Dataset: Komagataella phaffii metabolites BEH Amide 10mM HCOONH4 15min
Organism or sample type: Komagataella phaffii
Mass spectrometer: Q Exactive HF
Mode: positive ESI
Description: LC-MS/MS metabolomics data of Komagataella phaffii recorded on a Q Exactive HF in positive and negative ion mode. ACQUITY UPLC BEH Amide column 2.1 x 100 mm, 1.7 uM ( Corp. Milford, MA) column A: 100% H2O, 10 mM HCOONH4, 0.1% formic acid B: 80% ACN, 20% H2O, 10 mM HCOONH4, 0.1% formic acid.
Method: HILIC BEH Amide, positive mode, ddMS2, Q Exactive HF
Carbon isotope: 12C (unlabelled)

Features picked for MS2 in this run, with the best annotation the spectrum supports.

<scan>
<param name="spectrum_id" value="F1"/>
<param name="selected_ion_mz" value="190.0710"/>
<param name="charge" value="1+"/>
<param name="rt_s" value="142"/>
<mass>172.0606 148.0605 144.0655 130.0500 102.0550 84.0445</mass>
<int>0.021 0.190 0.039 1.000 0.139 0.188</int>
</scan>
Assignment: Neutral formula C7H11NO5 ([M+H]+); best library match N-acetyl-dl-glutamic acid, SMILES CC(O)=NC(CCC(=O)O)C(=O)O.
Fragment ions: 172.0606 C7H10NO4+ (loss of H2O); 148.0605 C5H10NO4+ (loss of C2H2O); 144.0655 C6H10NO3+ (loss of CH2O2); 130.0500 C5H8NO3+ (*CC(N=C(C)O)C(=O)O); 102.0550 C4H8NO2+ (loss of C3H4O3); 84.0445 C4H6NO+ (loss of C3H6O4)

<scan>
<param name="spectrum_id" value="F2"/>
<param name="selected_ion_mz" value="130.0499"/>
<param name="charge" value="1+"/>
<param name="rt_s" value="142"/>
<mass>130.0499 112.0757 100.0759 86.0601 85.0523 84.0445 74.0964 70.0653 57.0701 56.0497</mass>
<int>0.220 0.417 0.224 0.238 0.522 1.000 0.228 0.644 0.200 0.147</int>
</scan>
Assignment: Ion formula C5H8NO3+; adduct and structure open. May be an in-source fragment.
Fragment ions: 130.0499 C5H8NO3+ (precursor); 86.0601 C4H8NO+ (loss of CO2); 84.0445 C4H6NO+ (loss of CH2O2); 56.0497 C3H6N+ (loss of C2H2O3)

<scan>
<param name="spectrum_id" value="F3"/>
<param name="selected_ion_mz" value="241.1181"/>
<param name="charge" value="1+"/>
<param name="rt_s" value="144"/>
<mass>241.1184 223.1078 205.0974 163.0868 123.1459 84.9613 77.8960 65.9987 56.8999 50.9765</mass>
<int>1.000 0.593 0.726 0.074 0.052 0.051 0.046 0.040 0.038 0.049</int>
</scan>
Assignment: Likely formula C11H16N2O4 ([M+H]+, ion C11H17N2O4+).
Structure candidates for C11H16N2O4 [M+H]+, most likely first: 3-[3,6-bis(2-hydroxyethyl)pyrazin-2-yl]propanoic acid, O=C(O)CCc1nc(CCO)cnc1CCO 0.11; something else 0.89
Fragment ions: 241.1184 C11H17N2O4+ (precursor); 223.1078 C11H15N2O3+ (loss of H2O); 205.0974 C11H13N2O2+ (loss of 2 H2O); 163.0868 C9H11N2O+ (loss of C2H6O3)

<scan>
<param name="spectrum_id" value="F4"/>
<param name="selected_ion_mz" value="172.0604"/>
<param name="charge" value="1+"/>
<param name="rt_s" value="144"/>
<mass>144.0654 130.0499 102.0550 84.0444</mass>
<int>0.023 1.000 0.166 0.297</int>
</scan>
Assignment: Ion formula C7H10NO4+; adduct and structure open. Class: Carboxylic acids and derivatives.
Fragment ions: 130.0499 C5H8NO3+ (loss of C2H2O); 102.0550 C4H8NO2+ (loss of C3H2O2); 84.0444 C4H6NO+ (loss of C3H4O3)

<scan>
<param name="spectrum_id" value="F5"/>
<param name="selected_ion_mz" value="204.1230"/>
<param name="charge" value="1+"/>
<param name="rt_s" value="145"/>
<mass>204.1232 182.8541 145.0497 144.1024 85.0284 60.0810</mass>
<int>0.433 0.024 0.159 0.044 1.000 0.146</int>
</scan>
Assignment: Ion formula C9H18NO4+; adduct and structure open. Class: Carboxylic acids and derivatives.
Fragment ions: 204.1232 C9H18NO4+ (precursor); 145.0497 C6H9O4+ (loss of C3H9N); 144.1024 C7H14NO2+ (loss of C2H4O2); 85.0284 C4H5O2+ (loss of C5H13NO2); 60.0810 C3H10N+ (loss of C6H8O4)

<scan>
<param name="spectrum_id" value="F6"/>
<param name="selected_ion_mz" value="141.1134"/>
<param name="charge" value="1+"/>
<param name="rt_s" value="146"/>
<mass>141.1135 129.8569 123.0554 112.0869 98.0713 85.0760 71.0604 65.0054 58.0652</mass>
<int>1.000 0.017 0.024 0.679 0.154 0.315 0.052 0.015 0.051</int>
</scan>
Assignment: Putatively Methenamine (C6H12N4, [M+H]+): C1N2CN3CN1CN(C2)C3. Belongs to Organoheterocyclic compounds > Triazinanes.
Fragment ions: 141.1135 C6H13N4+ (precursor); 112.0869 C5H10N3+ (loss of CH3N); 98.0713 C4H8N3+ (loss of C2H5N); 85.0760 C4H9N2+ (loss of C2H4N2); 71.0604 C3H7N2+ (loss of C3H6N2); 58.0652 C3H8N+ (loss of C3H5N3)

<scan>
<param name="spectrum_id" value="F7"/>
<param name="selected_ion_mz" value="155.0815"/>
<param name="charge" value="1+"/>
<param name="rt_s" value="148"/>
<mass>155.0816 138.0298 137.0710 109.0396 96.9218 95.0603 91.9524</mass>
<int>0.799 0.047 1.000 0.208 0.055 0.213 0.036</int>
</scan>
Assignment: Likely formula C7H10N2O2 ([M+H]+, ion C7H11N2O2+).
Fragment ions: 155.0816 C7H11N2O2+ (precursor); 137.0710 C7H9N2O+ (loss of H2O); 109.0396 C5H5N2O+ (loss of C2H6O); 95.0603 C5H7N2+ (loss of C2H4O2)

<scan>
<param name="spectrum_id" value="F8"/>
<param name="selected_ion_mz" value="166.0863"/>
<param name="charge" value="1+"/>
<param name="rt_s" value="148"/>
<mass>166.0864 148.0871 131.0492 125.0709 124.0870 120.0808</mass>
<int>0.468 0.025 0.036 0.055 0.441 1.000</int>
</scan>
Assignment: [M+H]+ of C9H11NO2: Phenylalanine, NC(Cc1ccccc1)C(=O)O. Class: Carboxylic acids and derivatives.
Structure candidates for C9H11NO2 [M+H]+, most likely first: Phenylalanine, NC(Cc1ccccc1)C(=O)O 0.90; something else 0.10
Fragment ions: 166.0864 C9H12NO2+ (precursor); 120.0808 C8H10N+ phenylalanine immonium
